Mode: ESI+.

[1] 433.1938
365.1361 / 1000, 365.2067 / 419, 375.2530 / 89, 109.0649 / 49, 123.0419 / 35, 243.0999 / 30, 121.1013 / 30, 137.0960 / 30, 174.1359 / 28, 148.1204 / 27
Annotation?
Unknown. tR 10.5 min.

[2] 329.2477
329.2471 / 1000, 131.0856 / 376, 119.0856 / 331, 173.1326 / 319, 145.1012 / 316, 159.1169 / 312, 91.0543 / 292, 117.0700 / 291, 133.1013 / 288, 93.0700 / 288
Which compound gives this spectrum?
Ion formula C22H33O2+; adduct and structure open. tR 10.5 min.
Assigned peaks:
- 329.2471: C22H33O2+ precursor
- 173.1326: C13H17+
- 159.1169: C12H15+
- 145.1012: C11H13+
- 133.1013: C10H13+
- 131.0856: C10H11+
- 119.0856: C9H11+
- 117.0700: C9H9+
- 93.0700: C7H9+
- 91.0543: C7H7+

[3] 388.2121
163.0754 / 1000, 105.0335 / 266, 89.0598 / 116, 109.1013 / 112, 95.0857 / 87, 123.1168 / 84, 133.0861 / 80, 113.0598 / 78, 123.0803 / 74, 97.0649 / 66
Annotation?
Ion formula C22H30NO5+; adduct and structure open. tR 10.4 min.
Assigned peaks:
- 163.0754: C10H11O2+
- 123.1168: C9H15+
- 123.0803: C8H11O+
- 113.0598: C6H9O2+
- 109.1013: C8H13+
- 105.0335: C7H5O+
- 97.0649: C6H9O+
- 95.0857: C7H11+

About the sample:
Study organism: Coral
Instrument: Q Exactive
Data set: Coral Organelles
